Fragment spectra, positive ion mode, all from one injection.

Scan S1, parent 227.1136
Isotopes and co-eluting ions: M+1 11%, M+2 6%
{70.0660|37 C4H8N+ (C5H7N3O3 lost);83.0610|54 C4H7N2+ (C5H8N2O3 lost);84.0450|69 C4H6NO+ (C5H9N3O2 lost);110.0716|999 C5H8N3+ (C4H7NO3 lost);111.0749|29;116.0709|91;138.0661|30 C6H8N3O+ (C3H7NO2 lost);156.0769|51 C6H10N3O2+ (C3H5NO lost);181.1096|31 C8H13N4O+ (CH2O2 lost);209.1040|73 C9H13N4O2+ (H2O lost);227.1149|101 C9H15N4O3+ precursor}
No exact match. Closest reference: Histidinyl-Isoleucine, CCC(C)C(NC(=O)C(N)Cc1c[nH]cn1)C(=O)O ([M+H]+ 269.1608), shifted by -42.0470 (-C3H6). Likely C9H14N4O3, observed as [M+H]+. Elutes at 5.0 min. Collision energy 35.

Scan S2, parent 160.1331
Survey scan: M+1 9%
{55.0551|95 C4H7+ (C4H11NO2 lost);59.0500|13;60.0816|274 C3H10N+ (C5H8O2 lost);70.0660|9;83.0497|89 C5H7O+ (C3H11NO lost);86.0063|11;101.0601|419 C5H9O2+ (C3H9N lost);114.0374|12;114.0550|10;115.0328|10;132.0114|12;160.1331|999 C8H18NO2+ precursor}
The ion is C8H18NO2+. Confidence 1.00. Elutes at 5.0 min. Collision energy 35.

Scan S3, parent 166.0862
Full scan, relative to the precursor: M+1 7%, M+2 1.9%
{103.0546|46 C8H7+ (CH5NO2 lost);120.0809|999 C8H10N+ (CH2O2 lost);121.0843|45;131.0491|34 C9H7O+ (H2O + NH3 lost);166.0863|28 C9H12NO2+ precursor}
C9H11NO2, seen as [M+H]+. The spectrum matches Phenylalanine, NC(Cc1ccccc1)C(=O)O (MSI level 2). Elutes at 5.0 min. Collision energy 35.

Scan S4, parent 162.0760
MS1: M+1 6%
{56.0504|125 C3H6N+ (C3H6O4 lost);60.0817|23;72.0452|38;84.0451|999 C4H6NO+ (C2H6O3 lost);85.0484|27;102.0553|27 C4H8NO2+ from *CCC(N)C(=O)O;116.0167|22;116.0709|676 C5H10NO2+ (CH2O2 lost);116.1073|225;117.0743|26;130.0500|335 C5H8NO3+ (CH4O lost);145.0496|99 C6H9O4+ (NH3 lost);162.0763|110 C6H12NO4+ precursor}
Level 2: Glutamic acid gamma methyl ester | C6H11NO4 | [M+H]+ | COC(=O)CCC(N)C(=O)O. Elutes at 5.1 min. Collision energy 35.

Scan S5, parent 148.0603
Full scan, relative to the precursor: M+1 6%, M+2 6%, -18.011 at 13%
{56.0504|40 C3H6N+ (C2H4O4 lost);74.0244|44;84.0450|999 C4H6NO+ (CH2O2 + H2O lost);85.0290|26 C4H5O2+ (CH5NO2 lost);85.0483|30;88.0398|24;102.0376|127;102.0554|432 C4H8NO2+ (CH2O2 lost);102.0917|34;121.0287|26;130.0500|280 C5H8NO3+ (H2O lost);148.0603|87 C5H10NO4+ precursor}
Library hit: glutamic acid; C5H9NO4; [M+H]+; NC(CCC(=O)O)C(=O)O. Elutes at 5.1 min. Collision energy 35.

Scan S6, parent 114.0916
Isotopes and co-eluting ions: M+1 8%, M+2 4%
{69.0707|27 C5H9+ (CH3NO lost);70.0659|308 C4H8N+ (C2H4O lost);79.0549|58 C6H7+ (H2O + NH3 lost);96.0811|30 C6H10N+ (H2O lost);97.0654|18 C6H9O+ (NH3 lost);97.0765|21;114.0916|999 C6H12NO+ precursor}
The ion is C6H12NO+. Confidence 1.00. Elutes at 5.1 min. Collision energy 35.

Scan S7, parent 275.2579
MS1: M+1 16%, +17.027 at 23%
{57.0343|32;57.0708|473 C4H9+;59.0500|999 C3H7O+;69.0706|30;70.0660|41;71.0863|405 C5H11+;83.0863|24;84.0814|35;85.1018|373 C6H13+ (C10H22O3 lost);117.0910|48 C6H13O2+ (C10H22O lost);124.0393|38;158.0926|34}
Ion C16H35O3+, likely [M+H]+ of C16H34O3; structure open. Confidence 0.98. Elutes at 5.1 min. Collision energy 35.
Candidates for C16H34O3 [M+H]+, with the chance of each: 1-(1-decoxypropan-2-yloxy)propan-2-ol, CCCCCCCCCCOCC(C)OCC(C)O 0.11; CC(C)CCCC(C)CCOCC(C)OCC(C)O (in silico) 0.08; other 0.81

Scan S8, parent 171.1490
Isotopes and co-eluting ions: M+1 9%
{55.0552|105 C4H7+ (C5H12N2O lost);69.0706|79 C5H9+ (C4H10N2O lost);72.0451|566 C3H6NO+ (C6H13N lost);83.0861|177 C6H11+ (C3H8N2O lost);84.0448|18;89.0715|812 C3H9N2O+ (C6H10 lost);108.0811|19;114.0917|50 C6H12NO+ (C3H7N lost);125.1076|192 C7H13N2+ (C2H6O lost);126.0914|79 C7H12NO+ (C2H7N lost);142.0862|65;144.0806|136;153.1028|18;153.1274|27;154.0651|65;154.0859|90;171.1492|999 C9H19N2O+ precursor}
Ion C9H19N2O+, likely [M+H]+ of C9H18N2O; structure open. Confidence 0.95. Elutes at 5.2 min. Collision energy 35.
Candidates for C9H18N2O [M+H]+, with the chance of each: 3-Cyclohexyl-1,1-dimethylurea, CN(C)C(=O)NC1CCCCC1 0.33; other 0.67

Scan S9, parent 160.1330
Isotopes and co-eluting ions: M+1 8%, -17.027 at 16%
{55.0551|116 C4H7+ (C4H11NO2 lost);59.0499|25 C3H7O+ (C5H11NO lost);60.0816|292 C3H10N+ (C5H8O2 lost);70.0660|8;83.0497|77 C5H7O+ (C3H11NO lost);84.0812|9;86.0063|9;88.0398|20 C3H6NO2+ (C5H12 lost);101.0601|410 C5H9O2+ (C3H9N lost);102.0636|11;113.1076|17;114.0376|9;132.0114|20;160.1331|999 C8H18NO2+ precursor}
The ion is C8H18NO2+. Confidence 1.00. Elutes at 5.2 min. Collision energy 35.

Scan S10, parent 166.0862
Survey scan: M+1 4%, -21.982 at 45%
{88.0584|118;103.0546|38 C8H7+ (CH5NO2 lost);107.0494|23 C7H7O+ (C2H5NO lost);120.0809|999 C8H10N+ (CH2O2 lost);121.0843|48;131.0491|45 C9H7O+ (H2O + NH3 lost);134.0637|27;149.0263|22;166.0868|22 C9H12NO2+ precursor}
[M+H]+ of Phenylalanine (C9H11NO2); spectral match. NC(Cc1ccccc1)C(=O)O. Elutes at 5.2 min. Collision energy 35.

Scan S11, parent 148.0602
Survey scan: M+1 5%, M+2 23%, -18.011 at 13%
{56.0504|22 C3H6N+ (C2H4O4 lost);84.0450|999 C4H6NO+ (CH2O2 + H2O lost);85.0480|24;102.0553|326 C4H8NO2+ (CH2O2 lost);121.0286|26;130.0499|287 C5H8NO3+ (H2O lost);148.0603|75 C5H10NO4+ precursor}
[M+H]+, C5H9NO4, NC(CCC(=O)O)C(=O)O, glutamic acid [level 2]. Elutes at 5.2 min. Collision energy 35.

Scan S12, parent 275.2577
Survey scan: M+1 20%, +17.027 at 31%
{57.0708|488 C4H9+;59.0500|999 C3H7O+;69.0706|41 C5H9+;70.0659|37;71.0863|433 C5H11+;84.0814|61;85.1017|404 C6H13+ (C10H22O3 lost);110.0716|22;117.0914|41 C6H13O2+ (C10H22O lost)}
Ion C16H35O3+, likely [M+H]+ of C16H34O3; structure open. Confidence 0.98. Elutes at 5.3 min. Collision energy 35.
Candidates for C16H34O3 [M+H]+, with the chance of each: 1-(1-decoxypropan-2-yloxy)propan-2-ol, CCCCCCCCCCOCC(C)OCC(C)O 0.11; CC(C)CCCC(C)CCOCC(C)OCC(C)O (in silico) 0.08; other 0.81

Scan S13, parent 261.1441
{57.0707|92 C4H9+;59.0500|213 C3H7O+;70.0659|717 C4H8N+ (C7H13NO5 lost);71.0862|73 C5H11+ (C6H10N2O5 lost);84.0450|243 C4H6NO+ (C7H15NO4 lost);84.0813|117 C5H10N+ (C6H11NO5 lost);86.0970|999 C5H12N+ (C6H9NO5 lost);89.1078|160 C4H13N2+ (C7H8O5 lost);91.1145|117;103.0757|92 C5H11O2+ (C6H10N2O3 lost);130.0499|85 C5H8NO3+ (C6H13NO2 lost);132.1019|280 C6H14NO2+ (C5H7NO3 lost);148.0602|91 C5H10NO4+ (C6H11NO lost);172.0870|85;197.1283|64 C10H17N2O2+ (CH2O2 + H2O lost);198.1124|69 C10H16NO3+ (CH5NO2 lost);217.1457|111;218.1486|98}
Ion C11H21N2O5+, likely [M+H]+ of C11H20N2O5; structure open. Confidence 0.95. Elutes at 5.3 min. Collision energy 35.

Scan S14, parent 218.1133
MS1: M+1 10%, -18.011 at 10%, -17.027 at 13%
{70.0659|286 C4H8N+ (C4H8N2O4 lost);83.0609|598 C4H7N2+ (C4H9NO4 lost);84.0450|999 C4H6NO+ (C4H10N2O3 lost);84.0813|78 C5H10N+ (C3H6N2O4 lost);90.0555|738 C3H8NO2+ (C5H8N2O2 lost);101.0713|164 C4H9N2O+ (C4H7NO3 lost);106.0501|115 C3H8NO3+ (C5H8N2O lost);130.0499|306 C5H8NO3+ (C3H8N2O lost);132.0113|55;147.0764|281 C5H11N2O3+ (C3H5NO lost);154.0871|62;155.0813|214 C7H11N2O2+ (CH5NO2 lost);174.0217|56;184.0063|108;184.0607|62;200.1030|808 C8H14N3O3+ (H2O lost);201.0870|457 C8H13N2O4+ (NH3 lost);202.0170|239}
Ion C8H16N3O4+, likely [M+H]+ of C8H15N3O4; structure open. Likely class: Carboxylic acids and derivatives. Confidence 0.95. Elutes at 5.3 min. Collision energy 35.
Candidates for C8H15N3O4 [M+H]+, with the chance of each: H-Gln-Ala-OH, CC(NC(=O)C(N)CCC(N)=O)C(=O)O 0.52; other 0.48

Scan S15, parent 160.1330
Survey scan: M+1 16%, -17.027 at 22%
{55.0551|110 C4H7+ (C4H11NO2 lost);59.0500|11;60.0816|262 C3H10N+ (C5H8O2 lost);70.0658|17 C4H8N+ (C4H10O2 lost);72.0451|23 C3H6NO+ (C5H12O lost);83.0497|66 C5H7O+ (C3H11NO lost);86.0065|9;88.0397|37 C3H6NO2+ (C5H12 lost);91.1146|9;101.0601|406 C5H9O2+ (C3H9N lost);102.0633|8;113.1072|11;114.0008|8;114.0375|26;114.0551|11;115.0323|9;132.0110|9;160.1331|999 C8H18NO2+ precursor}
The ion is C8H18NO2+. Confidence 1.00. Elutes at 5.4 min. Collision energy 35.

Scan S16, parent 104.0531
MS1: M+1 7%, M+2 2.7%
{56.0504|486 C3H6N+ (CH4S lost);61.0115|999 C2H5S+ (C2H5N lost);75.1006|26}
The ion is C4H10NS+. Possibly formed in the source. Confidence 1.00. Elutes at 5.4 min. Collision energy 35.

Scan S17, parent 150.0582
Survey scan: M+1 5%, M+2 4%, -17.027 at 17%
{56.0504|844 C3H6N+ (C2H6O2S lost);61.0115|345 C2H5S+ (C3H7NO2 lost);74.0243|54 C2H4NO2+ (C3H8S lost);74.0608|64 C3H8NO+ (C2H4OS lost);84.0450|32 C4H6NO+ (CH6OS lost);85.0290|25 C4H5O2+ (CH7NS lost);86.0518|38;87.0268|90 C4H7S+ (CH5NO2 lost);102.0553|265 C4H8NO2+ (CH4S lost);104.0532|999 C4H10NS+ (CH2O2 lost);133.0318|616 C5H9O2S+ (NH3 lost);150.0582|134 C5H12NO2S+ precursor}
Putatively Methionine (C5H11NO2S, [M+H]+): CSCCC(N)C(=O)O. Elutes at 5.4 min. Collision energy 35.

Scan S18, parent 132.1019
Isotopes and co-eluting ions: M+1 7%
{69.0707|76 C5H9+ (CH5NO2 lost);86.0970|999 C5H12N+ (CH2O2 lost);87.0268|20;87.1005|33;132.1020|51 C6H14NO2+ precursor}
Ion C6H14NO2+, likely [M+H]+ of C6H13NO2; structure open. Confidence 0.99. Elutes at 5.4 min. Collision energy 35.
Candidates for C6H13NO2 [M+H]+, with the chance of each: Leucine, CC(C)CC(N)C(=O)O 0.15; Isoleucine, CCC(C)C(N)C(=O)O 0.08; other 0.77

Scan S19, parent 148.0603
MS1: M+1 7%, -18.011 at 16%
{56.0504|26 C3H6N+ (C2H4O4 lost);74.0066|75;84.0450|999 C4H6NO+ (CH2O2 + H2O lost);85.0290|24 C4H5O2+ (CH5NO2 lost);85.0484|27;90.0556|31;102.0554|323 C4H8NO2+ (CH2O2 lost);120.0117|69;121.0287|23;130.0499|261 C5H8NO3+ (H2O lost);148.0605|70 C5H10NO4+ precursor}
C5H9NO4, seen as [M+H]+. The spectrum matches glutamic acid, NC(CCC(=O)O)C(=O)O (MSI level 2). Elutes at 5.4 min. Collision energy 35.

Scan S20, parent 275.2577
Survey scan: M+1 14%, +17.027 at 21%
{57.0707|509 C4H9+;59.0500|999 C3H7O+;69.0706|29;71.0863|440 C5H11+;84.0814|33;85.1017|392 C6H13+ (C10H22O3 lost);117.0914|49 C6H13O2+ (C10H22O lost)}
Ion C16H35O3+, likely [M+H]+ of C16H34O3; structure open. Confidence 0.99. Elutes at 5.5 min. Collision energy 35.
Candidates for C16H34O3 [M+H]+, with the chance of each: 1-(1-decoxypropan-2-yloxy)propan-2-ol, CCCCCCCCCCOCC(C)OCC(C)O 0.11; CC(C)CCCC(C)CCOCC(C)OCC(C)O (in silico) 0.08; other 0.81

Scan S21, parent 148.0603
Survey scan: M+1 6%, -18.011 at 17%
{56.0503|25 C3H6N+ (C2H4O4 lost);74.0066|67;84.0450|999 C4H6NO+ (CH2O2 + H2O lost);85.0291|27 C4H5O2+ (CH5NO2 lost);85.0484|33;90.0554|32;102.0011|23;102.0553|357 C4H8NO2+ (CH2O2 lost);120.0115|74;121.0285|24;130.0500|297 C5H8NO3+ (H2O lost);148.0603|84 C5H10NO4+ precursor}
Level 2: glutamic acid | C5H9NO4 | [M+H]+ | NC(CCC(=O)O)C(=O)O. Elutes at 5.6 min. Collision energy 35.

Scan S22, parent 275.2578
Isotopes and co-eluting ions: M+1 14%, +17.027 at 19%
{57.0345|24;57.0708|479 C4H9+;59.0500|999 C3H7O+;69.0707|23;70.0659|20;71.0863|450 C5H11+;84.0814|29;85.1017|380 C6H13+ (C10H22O3 lost);110.0716|24;117.0912|43 C6H13O2+ (C10H22O lost)}
Ion C16H35O3+, likely [M+H]+ of C16H34O3; structure open. Confidence 0.99. Elutes at 5.6 min. Collision energy 35.
Candidates for C16H34O3 [M+H]+, with the chance of each: 1-(1-decoxypropan-2-yloxy)propan-2-ol, CCCCCCCCCCOCC(C)OCC(C)O 0.11; CC(C)CCCC(C)CCOCC(C)OCC(C)O (in silico) 0.08; other 0.81

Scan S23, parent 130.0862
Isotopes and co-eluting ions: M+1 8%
{56.0503|21;84.0450|901 C4H6NO+ (C2H6O lost);84.0814|999 C5H10N+ (CH2O2 lost);85.0401|35;85.0483|25;85.0846|39;130.0863|266 C6H12NO2+ precursor}
The ion is C6H12NO2+. Likely class: Carboxylic acids and derivatives. Confidence 1.00. Elutes at 5.7 min. Collision energy 35.

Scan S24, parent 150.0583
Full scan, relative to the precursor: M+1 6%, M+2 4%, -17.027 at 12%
{56.0504|907 C3H6N+ (C2H6O2S lost);61.0115|397 C2H5S+ (C3H7NO2 lost);74.0244|45 C2H4NO2+ (C3H8S lost);74.0608|71 C3H8NO+ (C2H4OS lost);84.0452|67 C4H6NO+ (CH6OS lost);85.0481|75;86.0517|244;87.0269|110 C4H7S+ (CH5NO2 lost);102.0554|281 C4H8NO2+ (CH4S lost);104.0532|999 C4H10NS+ (CH2O2 lost);121.0287|36;132.0566|69;133.0318|653 C5H9O2S+ (NH3 lost);150.0574|90 C5H12NO2S+ precursor}
Neutral formula C5H11NO2S ([M+H]+); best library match Methionine, SMILES CSCCC(N)C(=O)O. Elutes at 5.7 min. Collision energy 35.

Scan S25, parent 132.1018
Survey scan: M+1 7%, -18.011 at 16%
{69.0706|84 C5H9+ (CH5NO2 lost);86.0970|999 C5H12N+ (CH2O2 lost);87.1004|36;132.1022|33 C6H14NO2+ precursor}
Ion C6H14NO2+, likely [M+H]+ of C6H13NO2; structure open. Likely class: Carboxylic acids and derivatives. Confidence 0.99. Elutes at 5.7 min. Collision energy 35.
Candidates for C6H13NO2 [M+H]+, with the chance of each: Leucine, CC(C)CC(N)C(=O)O 0.30; Isoleucine, CCC(C)C(N)C(=O)O 0.08; other 0.62

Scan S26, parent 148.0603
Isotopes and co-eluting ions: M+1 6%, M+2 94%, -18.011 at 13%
{56.0503|27 C3H6N+ (C2H4O4 lost);84.0450|999 C4H6NO+ (CH2O2 + H2O lost);85.0290|28 C4H5O2+ (CH5NO2 lost);85.0482|34;102.0553|328 C4H8NO2+ (CH2O2 lost);130.0500|245 C5H8NO3+ (H2O lost);148.0600|54 C5H10NO4+ precursor}
Level 2: glutamic acid | C5H9NO4 | [M+H]+ | OC(=O)C(N)CCC(=O)O. Elutes at 5.7 min. Collision energy 35.

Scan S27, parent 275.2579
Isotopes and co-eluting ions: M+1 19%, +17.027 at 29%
{57.0344|28;57.0708|506 C4H9+;59.0500|999 C3H7O+;69.0707|25;70.0660|44;71.0863|465 C5H11+;83.0861|20;84.0814|35;85.1018|384 C6H13+ (C10H22O3 lost);117.0913|52 C6H13O2+ (C10H22O lost);125.0713|50;129.1022|37;136.0754|48;187.1083|32;234.1864|20}
Ion C16H35O3+, likely [M+H]+ of C16H34O3; structure open. Confidence 0.98. Elutes at 5.8 min. Collision energy 35.
Candidates for C16H34O3 [M+H]+, with the chance of each: 1-(1-decoxypropan-2-yloxy)propan-2-ol, CCCCCCCCCCOCC(C)OCC(C)O 0.11; CC(C)CCCC(C)CCOCC(C)OCC(C)O (in silico) 0.08; other 0.81

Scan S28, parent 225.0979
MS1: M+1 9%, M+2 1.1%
{60.0453|37 C2H6NO+ (C7H7N3O2 lost);82.0531|103;99.0558|53 C4H7N2O+ (C5H6N2O2 lost);110.0716|356 C5H8N3+ (C4H5NO3 lost);118.9623|44;120.0114|44;122.0715|128 C6H8N3+ (C3H5NO3 lost);134.0715|39 C7H8N3+ (C2H5NO3 lost);150.0664|67 C7H8N3O+ (C2H5NO2 lost);152.0816|166 C7H10N3O+ (C2H3NO2 lost);166.0612|94 C7H8N3O2+ (C2H5NO lost);167.0928|216 C7H11N4O+ (C2H2O2 lost);179.0927|470 C8H11N4O+ (CH2O2 lost);195.0878|255 C8H11N4O2+ (CH2O lost);197.1034|108 C8H13N4O2+ (CO lost);207.0877|398 C9H11N4O2+ (H2O lost);208.0715|79 C9H10N3O3+ (NH3 lost);225.0982|999 C9H13N4O3+ precursor}
Ion C9H13N4O3+, likely [M+H]+ of C9H12N4O3; structure open. Confidence 0.97. Elutes at 5.9 min. Collision energy 35.
Candidates for C9H12N4O3 [M+H]+, with the chance of each: O=C1NC(Cc2cnc[nH]2)C(=O)NC1CO (in silico) 0.15; other 0.85

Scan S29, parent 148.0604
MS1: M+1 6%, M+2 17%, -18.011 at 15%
{56.0504|25 C3H6N+ (C2H4O4 lost);84.0450|999 C4H6NO+ (CH2O2 + H2O lost);85.0482|29;102.0554|321 C4H8NO2+ (CH2O2 lost);130.0500|265 C5H8NO3+ (H2O lost);148.0604|61 C5H10NO4+ precursor}
C5H9NO4, seen as [M+H]+. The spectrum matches glutamic acid, NC(CCC(=O)O)C(=O)O (MSI level 2). Elutes at 5.9 min. Collision energy 35.

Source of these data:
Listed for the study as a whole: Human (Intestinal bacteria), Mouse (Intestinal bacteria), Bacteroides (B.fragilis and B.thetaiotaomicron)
Mass spectrometer: Thermo Q-Exactive HF
Sample: time: 24 h; treatment: 13C-labelled inulin tracer; material: microbial cells; method: HILIC-HRMS; sample source: Human feces
Title: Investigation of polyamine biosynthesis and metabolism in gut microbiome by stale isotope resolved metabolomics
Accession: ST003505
